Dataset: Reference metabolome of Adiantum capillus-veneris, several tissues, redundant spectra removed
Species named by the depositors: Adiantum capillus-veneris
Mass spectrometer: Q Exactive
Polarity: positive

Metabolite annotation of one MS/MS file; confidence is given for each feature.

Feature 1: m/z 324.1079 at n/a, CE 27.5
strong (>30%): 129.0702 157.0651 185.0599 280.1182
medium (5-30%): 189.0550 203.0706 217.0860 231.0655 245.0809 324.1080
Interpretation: Fragments: 280.1182 C14H18NO5+, 185.0599 C12H9O2+, 157.0651 C11H9O+. Composition C15H18NO7+; not identified further. Estimated probability 0.96.

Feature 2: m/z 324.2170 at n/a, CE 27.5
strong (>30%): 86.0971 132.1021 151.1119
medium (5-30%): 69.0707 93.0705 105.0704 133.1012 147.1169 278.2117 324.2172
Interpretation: Neutral losses: CH2O2 (formic acid (or H2O + CO)) to 278.2117. Characteristic ions: 86.0971 leucine/isoleucine immonium. JA-L-Ile, C18H29NO4, [M+H]+, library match (level 2). SMILES CCC=CCC1C(=O)CCC1CC(=O)NC(C(=O)O)C(C)CC Isomers are not excluded.

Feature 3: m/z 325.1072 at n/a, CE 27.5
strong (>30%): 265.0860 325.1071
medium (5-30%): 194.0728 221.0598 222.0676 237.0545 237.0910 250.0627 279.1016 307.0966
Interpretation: Fragment formulas: 265.0860 C17H13O3+, 237.0910 C16H13O2+. Composition C19H17O5+; not identified further. Estimated probability 1.00.

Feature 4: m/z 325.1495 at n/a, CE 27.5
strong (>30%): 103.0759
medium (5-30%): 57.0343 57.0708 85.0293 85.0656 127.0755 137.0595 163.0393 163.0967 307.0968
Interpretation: Fragments: 163.0393 C9H7O3+, 103.0759 C5H11O2+, 85.0293 C4H5O2+. Ion C13H25O9+, likely [M+H]+ of C13H24O9; structure open. Estimated probability 0.97.

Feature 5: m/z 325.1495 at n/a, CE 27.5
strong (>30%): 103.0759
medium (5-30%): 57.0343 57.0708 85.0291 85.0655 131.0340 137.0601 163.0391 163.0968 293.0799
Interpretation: Peaks explained: 163.0391 C9H7O3+, 103.0759 C5H11O2+, 85.0291 C4H5O2+. Ion C13H25O9+, likely [M+H]+ of C13H24O9; structure open. Estimated probability 0.97.

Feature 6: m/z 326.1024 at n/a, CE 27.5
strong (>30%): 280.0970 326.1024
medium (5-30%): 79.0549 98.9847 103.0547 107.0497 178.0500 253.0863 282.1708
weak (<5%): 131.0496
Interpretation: Fragments: 280.0970 C17H14NO3+, 253.0863 C16H13O3+, 178.0500 C9H8NO3+, 103.0547 C8H7+. Ion C18H16NO5+, likely [M+H]+ of C18H15NO5; structure open. Estimated probability 0.92.

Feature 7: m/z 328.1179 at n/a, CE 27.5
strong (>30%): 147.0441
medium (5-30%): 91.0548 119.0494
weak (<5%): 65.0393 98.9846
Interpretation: Peaks explained: 147.0441 C9H7O2+, 119.0494 C8H7O+, 91.0548 C7H7+. Composition C18H18NO5+; not identified further. Estimated probability 1.00.

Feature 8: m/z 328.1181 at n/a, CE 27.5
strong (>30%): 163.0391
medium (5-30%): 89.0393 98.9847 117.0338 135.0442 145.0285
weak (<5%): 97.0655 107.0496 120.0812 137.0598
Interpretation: Fragment formulas: 163.0391 C9H7O3+, 135.0442 C8H7O2+, 117.0338 C8H5O+. Composition C18H18NO5+; not identified further. Estimated probability 1.00.

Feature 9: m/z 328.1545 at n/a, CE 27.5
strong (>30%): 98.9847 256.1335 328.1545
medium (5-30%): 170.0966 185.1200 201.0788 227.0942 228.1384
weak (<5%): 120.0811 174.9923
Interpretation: Unknown.

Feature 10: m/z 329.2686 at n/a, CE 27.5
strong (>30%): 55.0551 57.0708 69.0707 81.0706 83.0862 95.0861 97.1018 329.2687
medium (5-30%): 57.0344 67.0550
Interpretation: Main product ions: 83.0862 C6H11+, 69.0707 C5H9+, 55.0551 C4H7+. [M+H]+ of MG 16:1, C19H36O4. Estimated probability 0.96.

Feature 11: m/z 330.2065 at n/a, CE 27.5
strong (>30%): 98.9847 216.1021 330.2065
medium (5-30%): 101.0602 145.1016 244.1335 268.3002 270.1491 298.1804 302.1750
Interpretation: Peaks explained: 298.1804 C19H24NO2+, 270.1491 C17H20NO2+, 244.1335 C15H18NO2+, 216.1021 C13H14NO2+. Ion C20H28NO3+, likely [M+H]+ of C20H27NO3; structure open. Estimated probability 0.96.
Ranked candidates for C20H27NO3 [M+H]+: CCOC1=C(c2cc(C)ccc2C)C(=O)NC12CCC(OC)CC2, p=48% | other, p=52%

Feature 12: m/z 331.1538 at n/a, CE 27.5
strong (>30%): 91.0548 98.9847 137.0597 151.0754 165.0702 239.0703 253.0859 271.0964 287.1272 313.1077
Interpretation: Composition C19H23O5+; not identified further. Estimated probability 1.00.

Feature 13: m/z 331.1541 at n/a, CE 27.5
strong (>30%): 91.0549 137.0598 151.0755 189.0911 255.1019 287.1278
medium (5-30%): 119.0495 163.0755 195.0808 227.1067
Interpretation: Peaks explained: 287.1278 C17H19O4+, 151.0755 C9H11O2+, 137.0598 C8H9O2+. Composition C19H23O5+; not identified further. Estimated probability 1.00.

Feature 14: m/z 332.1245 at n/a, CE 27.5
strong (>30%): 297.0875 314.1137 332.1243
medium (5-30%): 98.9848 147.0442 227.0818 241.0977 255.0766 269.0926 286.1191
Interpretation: Fragment formulas: 314.1137 C16H16N3O4+, 297.0875 C16H13N2O4+, 269.0926 C15H13N2O3+, 241.0977 C14H13N2O2+, 227.0818 C13H11N2O2+, 147.0442 C9H7O2+. Ion C16H18N3O5+, likely [M+H]+ of C16H17N3O5; structure open. Estimated probability 0.78.

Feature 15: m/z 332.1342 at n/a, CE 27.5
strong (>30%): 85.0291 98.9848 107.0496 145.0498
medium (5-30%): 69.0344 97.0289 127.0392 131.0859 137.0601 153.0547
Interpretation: Assigned ions: 145.0498 C6H9O4+, 107.0496 C7H7O+, 97.0289 C5H5O2+, 85.0291 C4H5O2+. Ion C14H22NO8+, likely [M+NH4]+ of C14H18O8; structure open. Class: Organooxygen compounds. Estimated probability 0.94.
Ranked candidates for C14H18O8 [M+NH4]+: O=C(O)Cc1ccc(OC2OC(CO)C(O)C(O)C2O)cc1, p=11% | O=C(Cc1ccc(O)cc1)OC1OC(CO)C(O)C(O)C1O (in silico), p=5% | other, p=84%

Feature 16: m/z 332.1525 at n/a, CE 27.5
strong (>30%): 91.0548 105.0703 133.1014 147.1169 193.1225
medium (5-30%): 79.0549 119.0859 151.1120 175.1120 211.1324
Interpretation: Fragment formulas: 193.1225 C12H17O2+, 133.1014 C10H13+, 105.0703 C8H9+. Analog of Methyl jasmonate (CCC=CCC1C(=O)CCC1CC(=O)OC); mass difference +107.0041, +C2H5NO2S. Ion C15H26NO5S+, neutral C15H25NO5S. The formula is firmer than the structure.

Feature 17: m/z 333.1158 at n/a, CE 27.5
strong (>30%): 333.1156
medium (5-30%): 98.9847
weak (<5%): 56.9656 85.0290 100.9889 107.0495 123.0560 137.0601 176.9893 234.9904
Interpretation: Fragment formulas: 137.0601 C8H9O2+, 85.0290 C4H5O2+. Ion C12H22NaO9+, likely [M+Na]+ of C12H22O9; structure open. Estimated probability 0.93.

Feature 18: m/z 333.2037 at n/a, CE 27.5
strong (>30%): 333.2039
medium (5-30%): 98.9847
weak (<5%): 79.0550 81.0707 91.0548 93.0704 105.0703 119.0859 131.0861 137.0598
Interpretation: Fragments: 137.0598 C8H9O2+, 105.0703 C8H9+, 79.0550 C6H7+. Ion C18H30NaO4+, likely [M+Na]+ of C18H30O4; structure open. Estimated probability 0.93.

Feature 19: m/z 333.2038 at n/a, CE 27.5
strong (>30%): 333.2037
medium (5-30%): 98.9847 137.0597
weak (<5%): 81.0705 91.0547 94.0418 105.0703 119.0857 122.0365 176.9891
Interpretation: Fragment formulas: 137.0597 C8H9O2+, 91.0547 C7H7+. Ion C18H30NaO4+, likely [M+Na]+ of C18H30O4; structure open. Estimated probability 0.93.

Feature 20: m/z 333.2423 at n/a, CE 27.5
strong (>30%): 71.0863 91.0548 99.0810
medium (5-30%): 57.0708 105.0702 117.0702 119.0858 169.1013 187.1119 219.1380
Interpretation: Composition C21H33O3+; not identified further. Estimated probability 1.00.

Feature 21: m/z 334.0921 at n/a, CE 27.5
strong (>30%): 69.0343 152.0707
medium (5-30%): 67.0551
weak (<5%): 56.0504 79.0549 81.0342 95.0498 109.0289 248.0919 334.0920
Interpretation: No confident match or formula.

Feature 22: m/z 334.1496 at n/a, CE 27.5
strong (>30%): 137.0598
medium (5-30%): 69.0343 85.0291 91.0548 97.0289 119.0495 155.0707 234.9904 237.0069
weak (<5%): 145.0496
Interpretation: Main product ions: 137.0598 C8H9O2+, 91.0548 C7H7+, 85.0291 C4H5O2+. Ion C14H24NO8+, likely [M+NH4]+ of C14H20O8; structure open. Estimated probability 0.98.
Ranked candidates for C14H20O8 [M+NH4]+: 2-Hydroxy-4-(2-hydroxyethyl)phenyl-beta-D-glucopyranoside, OCCc1ccc(OC2OC(CO)C(O)C(O)C2O)c(O)c1, p=20% | Cimidahurinine, OCCc1ccc(O)c(OC2OC(CO)C(O)C(O)C2O)c1, p=9% | other, p=71%

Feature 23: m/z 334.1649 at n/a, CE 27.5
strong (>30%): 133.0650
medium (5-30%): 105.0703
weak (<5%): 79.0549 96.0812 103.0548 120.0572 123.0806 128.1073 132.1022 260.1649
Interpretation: Fragments: 133.0650 C9H9O+, 123.0806 C8H11O+, 105.0703 C8H9+, 79.0549 C6H7+. Composition C18H24NO5+; not identified further. Estimated probability 0.97.

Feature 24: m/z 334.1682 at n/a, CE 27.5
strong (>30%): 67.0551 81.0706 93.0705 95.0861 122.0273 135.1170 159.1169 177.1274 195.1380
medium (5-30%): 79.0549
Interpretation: Peaks explained: 195.1380 C12H19O2+, 122.0273 C3H8NO2S+, 95.0861 C7H11+, 93.0705 C7H9+, 81.0706 C6H9+, 67.0551 C5H7+. Ion C15H28NO5S+, likely [M+H]+ of C15H27NO5S; structure open. Estimated probability 0.91.
Ranked candidates for C15H27NO5S [M+H]+: O=C(O)CCCCCCCCCCC(=O)NC(CS)C(=O)O (in silico), p=13% | other, p=87%

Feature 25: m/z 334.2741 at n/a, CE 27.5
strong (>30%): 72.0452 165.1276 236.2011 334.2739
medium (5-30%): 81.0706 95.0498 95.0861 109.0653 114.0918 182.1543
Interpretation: Fragment formulas: 236.2011 C15H26NO+, 165.1276 C11H17O+, 114.0918 C6H12NO+, 109.0653 C7H9O+, 95.0861 C7H11+, 72.0452 C3H6NO+. Composition C21H36NO2+; not identified further. Estimated probability 0.97.

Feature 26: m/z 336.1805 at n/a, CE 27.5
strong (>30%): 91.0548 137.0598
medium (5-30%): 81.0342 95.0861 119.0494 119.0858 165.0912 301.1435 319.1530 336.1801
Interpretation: Peaks explained: 137.0598 C8H9O2+, 91.0548 C7H7+. Composition C18H26NO5+; not identified further. Estimated probability 0.95.

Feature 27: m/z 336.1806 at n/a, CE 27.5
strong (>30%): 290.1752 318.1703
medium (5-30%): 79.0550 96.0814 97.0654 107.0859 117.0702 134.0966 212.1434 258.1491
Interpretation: Peaks explained: 318.1703 C18H24NO4+, 290.1752 C17H24NO3+, 212.1434 C15H18N+. Ion C18H26NO5+, likely [M+H]+ of C18H25NO5; structure open. Class: Carboxylic acids and derivatives. Estimated probability 0.99.
Ranked candidates for C18H25NO5 [M+H]+: COC1CCC(NC(=O)C(O)c2cc(C)ccc2C)(C(=O)O)CC1, p=44% | COC1CCC(NC(=O)C(O)c2c(C)cccc2C)(C(=O)O)CC1 (in silico), p=3% | other, p=53%

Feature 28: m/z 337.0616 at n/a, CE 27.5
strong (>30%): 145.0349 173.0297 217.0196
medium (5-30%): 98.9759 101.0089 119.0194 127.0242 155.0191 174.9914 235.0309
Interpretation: No confident match or formula.

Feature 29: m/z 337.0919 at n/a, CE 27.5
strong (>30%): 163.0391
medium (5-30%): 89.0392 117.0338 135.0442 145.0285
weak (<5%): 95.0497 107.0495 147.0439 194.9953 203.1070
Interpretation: Fragments: 163.0391 C9H7O3+, 145.0285 C9H5O2+, 135.0442 C8H7O2+, 117.0338 C8H5O+, 95.0497 C6H7O+, 89.0392 C7H5+. Ion C16H17O8+, likely [M+H]+ of C16H16O8; structure open. Estimated probability 0.79.
Ranked candidates for C16H16O8 [M+H]+: Dactylifric acid, O=C(C=Cc1ccc(O)c(O)c1)OC1C=C(C(=O)O)CC(O)C1O, p=14% | 3-Caffeoylquinic acid lactone, O=C(C=Cc1ccc(O)c(O)c1)OC1CC2(O)CC(OC2=O)C1O, p=9% | 4-o-caffeoylshikimic acid, O=C(C=Cc1ccc(O)c(O)c1)OC1C(O)C=C(C(=O)O)CC1O, p=7% | O=C(C=Cc1ccc(O)c(O)c1)OC12CC(O)C(O)C(C1)OC2=O, p=5% | other, p=65%

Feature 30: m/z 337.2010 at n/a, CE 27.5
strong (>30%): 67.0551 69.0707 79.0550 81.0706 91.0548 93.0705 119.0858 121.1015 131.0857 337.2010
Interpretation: Peaks explained: 91.0548 C7H7+, 81.0706 C6H9+, 79.0550 C6H7+, 69.0707 C5H9+. Composition C19H29O5+; not identified further. Estimated probability 0.99.

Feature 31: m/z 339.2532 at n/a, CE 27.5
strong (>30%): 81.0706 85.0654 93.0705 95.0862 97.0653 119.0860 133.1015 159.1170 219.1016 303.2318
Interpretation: Main product ions: 97.0653 C6H9O+, 95.0862 C7H11+. Composition C20H35O4+; not identified further. Estimated probability 1.00.

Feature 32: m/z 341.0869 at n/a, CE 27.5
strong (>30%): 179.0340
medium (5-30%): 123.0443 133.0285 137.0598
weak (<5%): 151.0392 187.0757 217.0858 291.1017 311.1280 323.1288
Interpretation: Putatively Esculin (C15H16O9, [M+H]+): O=c1ccc2cc(OC3OC(CO)C(O)C(O)C3O)c(O)cc2o1 Could also be Cichoriin (O=c1ccc2cc(O)c(OC3OC(CO)C(O)C(O)C3O)cc2o1).

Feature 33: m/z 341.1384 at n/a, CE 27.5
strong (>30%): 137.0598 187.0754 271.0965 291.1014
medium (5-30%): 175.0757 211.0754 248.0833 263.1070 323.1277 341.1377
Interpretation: Fragment formulas: 291.1014 C19H15O3+, 137.0598 C8H9O2+. Composition C20H21O5+; not identified further. Estimated probability 1.00.

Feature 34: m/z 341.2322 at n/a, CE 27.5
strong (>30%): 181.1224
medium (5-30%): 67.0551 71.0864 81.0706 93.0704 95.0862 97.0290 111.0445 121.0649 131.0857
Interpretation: Main product ions: 181.1224 C11H17O2+, 93.0704 C7H9+. Composition C19H33O5+; not identified further. Estimated probability 0.97.

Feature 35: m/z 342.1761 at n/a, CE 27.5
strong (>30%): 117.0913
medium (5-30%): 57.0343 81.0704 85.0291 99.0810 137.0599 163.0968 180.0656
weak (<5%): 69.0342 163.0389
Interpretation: Composition C13H28NO9+; not identified further. Estimated probability 0.99.

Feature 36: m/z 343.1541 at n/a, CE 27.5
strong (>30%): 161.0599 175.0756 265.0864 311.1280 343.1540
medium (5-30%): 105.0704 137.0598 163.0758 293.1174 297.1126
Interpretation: Fragments: 311.1280 C19H19O4+, 265.0864 C17H13O3+, 161.0599 C10H9O2+. Composition C20H23O5+; not identified further. Estimated probability 1.00.

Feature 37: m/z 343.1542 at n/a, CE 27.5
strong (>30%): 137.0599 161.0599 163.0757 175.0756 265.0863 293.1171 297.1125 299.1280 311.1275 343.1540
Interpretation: Peaks explained: 299.1280 C18H19O4+, 161.0599 C10H9O2+. Composition C20H23O5+; not identified further. Estimated probability 1.00.

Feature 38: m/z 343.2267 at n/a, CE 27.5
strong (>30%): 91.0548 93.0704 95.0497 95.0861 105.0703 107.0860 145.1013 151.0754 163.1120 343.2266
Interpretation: Assigned ions: 145.1013 C11H13+, 105.0703 C8H9+. Composition C22H31O3+; not identified further. Estimated probability 1.00.
